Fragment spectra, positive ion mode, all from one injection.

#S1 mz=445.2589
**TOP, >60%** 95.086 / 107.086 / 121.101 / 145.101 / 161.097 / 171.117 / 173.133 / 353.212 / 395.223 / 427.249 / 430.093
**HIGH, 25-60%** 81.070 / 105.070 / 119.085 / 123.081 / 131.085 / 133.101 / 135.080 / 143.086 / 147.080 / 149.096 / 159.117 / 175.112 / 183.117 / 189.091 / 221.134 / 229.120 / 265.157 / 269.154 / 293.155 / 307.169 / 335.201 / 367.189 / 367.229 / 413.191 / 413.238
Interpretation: Composition C26H37O6+; not identified further. Estimated probability 0.98. Eluted at 616 s.
Annotated peaks: m/z 81.070 C6H9+ | m/z 95.086 C7H11+ | m/z 105.070 C8H9+ | m/z 107.086 C8H11+ | m/z 119.085 C9H11+ | m/z 121.101 C9H13+ | m/z 123.081 C8H11O+ | m/z 131.085 C10H11+ | m/z 133.101 C10H13+ | m/z 135.080 C9H11O+ | m/z 143.086 C11H11+ | m/z 145.101 C11H13+ | m/z 147.080 C10H11O+ | m/z 149.096 C10H13O+ | m/z 159.117 C12H15+ | m/z 161.097 C11H13O+ | m/z 171.117 C13H15+ | m/z 173.133 C13H17+ | m/z 175.112 C12H15O+ | m/z 183.117 C14H15+ | m/z 189.091 C12H13O2+ | m/z 269.154 C18H21O2+ | m/z 335.201 C23H27O2+ | m/z 353.212 C23H29O3+ (C3H8O3 lost) | m/z 367.189 C23H27O4+ (C3H10O2 lost) | m/z 395.223 C25H31O4+ (CH6O2 lost) | m/z 427.249 C26H35O5+ (H2O lost)

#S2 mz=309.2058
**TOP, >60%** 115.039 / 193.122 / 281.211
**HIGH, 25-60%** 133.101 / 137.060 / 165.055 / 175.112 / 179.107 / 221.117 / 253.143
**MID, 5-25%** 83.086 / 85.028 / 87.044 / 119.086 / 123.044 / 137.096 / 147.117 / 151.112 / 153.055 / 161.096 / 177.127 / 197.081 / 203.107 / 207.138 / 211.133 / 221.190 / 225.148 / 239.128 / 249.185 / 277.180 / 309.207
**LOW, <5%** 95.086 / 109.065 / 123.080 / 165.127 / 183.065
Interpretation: Composition C18H29O4+; not identified further. Estimated probability 1.00. Eluted at 616 s.
Annotated peaks: m/z 83.086 C6H11+ | m/z 85.028 C4H5O2+ | m/z 87.044 C4H7O2+ | m/z 115.039 C5H7O3+ | m/z 119.086 C9H11+ | m/z 123.044 C7H7O2+ | m/z 123.080 C8H11O+ | m/z 133.101 C10H13+ | m/z 137.060 C8H9O2+ | m/z 137.096 C9H13O+ | m/z 147.117 C11H15+ | m/z 151.112 C10H15O+ | m/z 153.055 C8H9O3+ | m/z 161.096 C11H13O+ | m/z 165.055 C9H9O3+ | m/z 165.127 C11H17O+ | m/z 175.112 C12H15O+ | m/z 177.127 C12H17O+ | m/z 179.107 C11H15O2+ | m/z 183.065 C9H11O4+ | m/z 193.122 C12H17O2+ | m/z 197.081 C10H13O4+ | m/z 207.138 C13H19O2+ | m/z 211.133 C12H19O3+ (C6H10O lost) | m/z 221.117 C13H17O3+ (C5H12O lost) | m/z 221.190 C15H25O+ (C3H4O3 lost) | m/z 225.148 C13H21O3+ (C5H8O lost) | m/z 239.128 C13H19O4+ (C5H10 lost) | m/z 249.185 C16H25O2+ (C2H4O2 lost) | m/z 253.143 C14H21O4+ (C4H8 lost) | m/z 277.180 C17H25O3+ (CH4O lost) | m/z 281.211 C17H29O3+ (CO lost) | m/z 309.207 C18H29O4+ (precursor)

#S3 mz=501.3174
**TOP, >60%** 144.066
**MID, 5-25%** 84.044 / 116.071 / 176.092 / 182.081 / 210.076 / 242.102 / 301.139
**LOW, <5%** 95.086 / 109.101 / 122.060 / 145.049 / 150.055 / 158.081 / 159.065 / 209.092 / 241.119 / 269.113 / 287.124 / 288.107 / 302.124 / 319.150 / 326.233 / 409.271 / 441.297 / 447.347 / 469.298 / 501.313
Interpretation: Likely formula C25H44N2O8 ([M+H]+, ion C25H45N2O8+). Likely class: Carboxylic acids and derivatives. Estimated probability 0.99. Eluted at 618 s.
Possible structures for C25H44N2O8 [M+H]+ (probability): CCCCCCCCCCCC(=O)NC(CCC(=O)NC(CCC(=O)OC)C(=O)OC)C(=O)OC (in silico) 0.17 | something else 0.83
Annotated peaks: m/z 84.044 C4H6NO+ | m/z 116.071 C5H10NO2+ | m/z 144.066 C6H10NO3+ | m/z 150.055 C8H8NO2+ | m/z 176.092 C7H14NO4+ | m/z 182.081 C9H12NO3+ | m/z 210.076 C10H12NO4+ | m/z 242.102 C11H16NO5+ | m/z 301.139 C13H21N2O6+ | m/z 326.233 C18H32NO4+ | m/z 501.313 C25H45N2O8+ (precursor)

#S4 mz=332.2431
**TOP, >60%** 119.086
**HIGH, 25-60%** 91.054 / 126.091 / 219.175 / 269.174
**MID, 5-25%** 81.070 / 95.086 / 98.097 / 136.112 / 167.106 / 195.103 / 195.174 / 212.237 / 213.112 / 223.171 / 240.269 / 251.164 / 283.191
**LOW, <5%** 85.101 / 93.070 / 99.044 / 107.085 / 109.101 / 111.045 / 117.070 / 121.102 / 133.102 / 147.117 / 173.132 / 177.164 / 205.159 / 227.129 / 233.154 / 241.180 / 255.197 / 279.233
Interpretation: Composition C17H34NO5+; not identified further. Estimated probability 0.96. Eluted at 618 s.
Annotated peaks: m/z 81.070 C6H9+ | m/z 91.054 C7H7+ | m/z 95.086 C7H11+ | m/z 109.101 C8H13+ | m/z 119.086 C9H11+ | m/z 121.102 C9H13+ | m/z 167.106 C10H15O2+ | m/z 195.174 C13H23O+ | m/z 212.237 C14H30N+ | m/z 219.175 C15H23O+ | m/z 251.164 C15H23O3+ (C2H11NO2 lost) | m/z 269.174 C15H25O4+ (C2H9NO lost) | m/z 283.191 C16H27O4+ (CH7NO lost)

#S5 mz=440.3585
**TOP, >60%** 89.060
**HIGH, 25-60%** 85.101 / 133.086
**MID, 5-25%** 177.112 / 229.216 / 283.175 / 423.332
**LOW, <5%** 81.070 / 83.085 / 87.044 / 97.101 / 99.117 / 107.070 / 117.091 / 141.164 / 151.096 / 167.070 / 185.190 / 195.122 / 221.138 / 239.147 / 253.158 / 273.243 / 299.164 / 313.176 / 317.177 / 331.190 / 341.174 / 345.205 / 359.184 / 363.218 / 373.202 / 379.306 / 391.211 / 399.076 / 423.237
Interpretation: Likely formula C22H46O7 ([M+NH4]+, ion C22H50NO7+). Likely class: Organooxygen compounds. Estimated probability 0.98. Eluted at 620 s.
Possible structures for C22H46O7 [M+NH4]+ (probability): CCCCCCCCCCOCCOCCOCCOCCOCCOCCO 0.44 | CC(C)CCCCCCCOCCOCCOCCOCCOCCOCCO 0.05 | something else 0.51
Annotated peaks: m/z 85.101 C6H13+ | m/z 89.060 C4H9O2+ | m/z 133.086 C6H13O3+ | m/z 177.112 C8H17O4+ | m/z 229.216 C14H29O2+ | m/z 283.175 C12H27O7+ | m/z 423.332 C22H47O7+ (NH3 lost)

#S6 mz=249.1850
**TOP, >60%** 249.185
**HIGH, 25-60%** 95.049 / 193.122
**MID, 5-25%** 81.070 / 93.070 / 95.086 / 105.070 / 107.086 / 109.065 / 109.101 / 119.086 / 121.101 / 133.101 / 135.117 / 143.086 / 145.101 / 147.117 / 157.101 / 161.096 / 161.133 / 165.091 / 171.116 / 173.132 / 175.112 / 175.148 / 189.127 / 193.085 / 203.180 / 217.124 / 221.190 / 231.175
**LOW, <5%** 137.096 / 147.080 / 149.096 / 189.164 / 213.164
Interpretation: Composition C16H25O2+; not identified further. Estimated probability 0.99. Eluted at 620 s.
Annotated peaks: m/z 81.070 C6H9+ | m/z 93.070 C7H9+ | m/z 95.049 C6H7O+ | m/z 95.086 C7H11+ | m/z 105.070 C8H9+ | m/z 107.086 C8H11+ | m/z 109.065 C7H9O+ | m/z 109.101 C8H13+ | m/z 119.086 C9H11+ | m/z 121.101 C9H13+ | m/z 133.101 C10H13+ | m/z 135.117 C10H15+ | m/z 137.096 C9H13O+ | m/z 145.101 C11H13+ | m/z 147.080 C10H11O+ | m/z 147.117 C11H15+ | m/z 149.096 C10H13O+ | m/z 161.096 C11H13O+ (C5H12O lost) | m/z 161.133 C12H17+ (C4H8O2 lost) | m/z 165.091 C10H13O2+ (C6H12 lost) | m/z 171.116 C13H15+ (C3H10O2 lost) | m/z 173.132 C13H17+ (C3H8O2 lost) | m/z 175.112 C12H15O+ (C4H10O lost) | m/z 175.148 C13H19+ (C3H6O2 lost) | m/z 189.127 C13H17O+ (C3H8O lost) | m/z 189.164 C14H21+ (C2H4O2 lost) | m/z 193.122 C12H17O2+ (C4H8 lost) | m/z 203.180 C15H23+ (CH2O2 lost) | m/z 213.164 C16H21+ (2 H2O lost) | m/z 221.190 C15H25O+ (CO lost) | m/z 231.175 C16H23O+ (H2O lost) | m/z 249.185 C16H25O2+ (precursor)

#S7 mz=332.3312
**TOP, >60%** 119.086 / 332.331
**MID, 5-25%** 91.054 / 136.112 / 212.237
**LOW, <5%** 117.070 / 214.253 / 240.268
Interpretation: Composition C23H42N+; not identified further. Likely class: Benzene and substituted derivatives. Estimated probability 1.00. Eluted at 621 s.
Annotated peaks: m/z 91.054 C7H7+ | m/z 119.086 C9H11+ | m/z 136.112 C9H14N+ | m/z 212.237 C14H30N+ | m/z 332.331 C23H42N+ (precursor)

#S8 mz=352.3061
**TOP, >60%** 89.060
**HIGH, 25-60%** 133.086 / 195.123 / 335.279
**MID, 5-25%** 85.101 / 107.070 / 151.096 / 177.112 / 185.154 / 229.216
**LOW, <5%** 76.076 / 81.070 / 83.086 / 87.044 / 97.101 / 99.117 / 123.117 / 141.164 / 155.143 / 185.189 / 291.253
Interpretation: Likely formula C18H38O5 ([M+NH4]+, ion C18H42NO5+). Likely class: Organooxygen compounds. Estimated probability 0.99. Eluted at 621 s.
Possible structures for C18H38O5 [M+NH4]+ (probability): 2-[2-[2-(2-decoxyethoxy)ethoxy]ethoxy]ethanol, CCCCCCCCCCOCCOCCOCCOCCO 0.37 | 2-[2-[2-[2-(8-methylnonoxy)ethoxy]ethoxy]ethoxy]ethanol, CC(C)CCCCCCCOCCOCCOCCOCCO 0.05 | something else 0.58
Annotated peaks: m/z 83.086 C6H11+ | m/z 85.101 C6H13+ | m/z 107.070 C4H11O3+ | m/z 151.096 C6H15O4+ | m/z 155.143 C10H19O+ | m/z 185.154 C11H21O2+ | m/z 195.123 C8H19O5+ | m/z 335.279 C18H39O5+ (NH3 lost)

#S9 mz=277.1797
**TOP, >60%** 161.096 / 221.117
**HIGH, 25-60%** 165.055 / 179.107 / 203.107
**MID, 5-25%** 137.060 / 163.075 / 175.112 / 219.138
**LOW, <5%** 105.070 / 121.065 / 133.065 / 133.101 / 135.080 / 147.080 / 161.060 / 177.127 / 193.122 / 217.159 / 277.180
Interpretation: Composition C17H25O3+; not identified further. Estimated probability 1.00. Eluted at 622 s.
Annotated peaks: m/z 137.060 C8H9O2+ | m/z 161.060 C10H9O2+ | m/z 161.096 C11H13O+ | m/z 163.075 C10H11O2+ | m/z 165.055 C9H9O3+ | m/z 175.112 C12H15O+ | m/z 179.107 C11H15O2+ (C6H10O lost) | m/z 203.107 C13H15O2+ (C4H10O lost) | m/z 219.138 C14H19O2+ (C3H6O lost) | m/z 221.117 C13H17O3+ (C4H8 lost) | m/z 277.180 C17H25O3+ (precursor)

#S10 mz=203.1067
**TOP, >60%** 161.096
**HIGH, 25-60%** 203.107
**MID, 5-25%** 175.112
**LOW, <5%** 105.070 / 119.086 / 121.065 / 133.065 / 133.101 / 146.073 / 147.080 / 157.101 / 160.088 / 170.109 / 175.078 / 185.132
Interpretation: Composition C13H15O2+; not identified further. Estimated probability 1.00. Eluted at 622 s.
Annotated peaks: m/z 161.096 C11H13O+ (C2H2O lost) | m/z 175.112 C12H15O+ (CO lost) | m/z 203.107 C13H15O2+ (precursor)

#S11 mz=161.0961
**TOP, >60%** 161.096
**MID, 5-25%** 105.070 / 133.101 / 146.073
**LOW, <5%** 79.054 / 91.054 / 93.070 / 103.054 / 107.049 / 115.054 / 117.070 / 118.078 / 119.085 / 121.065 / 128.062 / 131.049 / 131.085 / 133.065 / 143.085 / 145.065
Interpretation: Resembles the [M+H]+ spectrum of 4-Phenyl-3-buten-2-one (CC(=O)C=Cc1ccccc1, m/z 147.0804); the precursor differs by +CH2. Ion C11H13O+, neutral C11H12O. Most simply one more CH2 (methylated form or homolog), position undetermined. The link is tentative. Possibly an in-source product of S9. Eluted at 622 s.
Annotated peaks: m/z 79.054 C6H7+ (C5H6O lost) | m/z 91.054 C7H7+ (C4H6O lost) | m/z 93.070 C7H9+ (C4H4O lost) | m/z 103.054 C8H7+ (C3H6O lost) | m/z 105.070 C8H9+ (C3H4O lost) | m/z 107.049 C7H7O+ (C4H6 lost) | m/z 115.054 C9H7+ (C2H6O lost) | m/z 117.070 C9H9+ (C2H4O lost) | m/z 119.085 C9H11+ (C2H2O lost) | m/z 121.065 C8H9O+ (C3H4 lost) | m/z 131.049 C9H7O+ (C2H6 lost) | m/z 131.085 C10H11+ (CH2O lost) | m/z 133.101 C10H13+ (CO lost) | m/z 143.085 C11H11+ (H2O lost) | m/z 145.065 C10H9O+ (CH4 lost) | m/z 146.073 C10H10O+• | m/z 161.096 C11H13O+ (precursor)

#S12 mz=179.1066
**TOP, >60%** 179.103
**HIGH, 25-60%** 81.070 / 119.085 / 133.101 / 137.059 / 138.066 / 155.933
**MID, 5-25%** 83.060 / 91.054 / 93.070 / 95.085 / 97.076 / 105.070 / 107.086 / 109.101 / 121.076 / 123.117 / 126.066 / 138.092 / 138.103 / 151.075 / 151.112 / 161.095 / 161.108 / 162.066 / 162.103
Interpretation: Composition C11H15O2+; not identified further. Estimated probability 1.00. Eluted at 623 s.
Possible structures (probability): Loliolide, CC1(C)CC(O)CC2(C)OC(=O)C=C12 as [M+H-H2O]+ 0.11 | CC=CCC1=C(C)CC2OC(=O)C12 as [M+H]+ 0.04 | something else 0.85
Annotated peaks: m/z 81.070 C6H9+ (C5H6O2 lost) | m/z 91.054 C7H7+ (C4H8O2 lost) | m/z 93.070 C7H9+ (C4H6O2 lost) | m/z 95.085 C7H11+ (C4H4O2 lost) | m/z 105.070 C8H9+ (C3H6O2 lost) | m/z 107.086 C8H11+ (C3H4O2 lost) | m/z 109.101 C8H13+ (C3H2O2 lost) | m/z 119.085 C9H11+ (C2H4O2 lost) | m/z 123.117 C9H15+ (C2O2 lost) | m/z 133.101 C10H13+ (CH2O2 lost) | m/z 137.059 C8H9O2+ (C3H6 lost) | m/z 151.075 C9H11O2+ (C2H4 lost) | m/z 151.112 C10H15O+ (CO lost) | m/z 161.095 C11H13O+ (H2O lost)

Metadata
Source given for the study: environmental samples
Acquired on: Q Exactive
Preparation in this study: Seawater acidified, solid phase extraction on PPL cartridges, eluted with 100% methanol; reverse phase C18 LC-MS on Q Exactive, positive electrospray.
Extract: solid phase extraction (PPL), methanol
Material: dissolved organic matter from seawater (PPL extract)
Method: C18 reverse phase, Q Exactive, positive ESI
Title: Lab ETNP 2017 and 2018
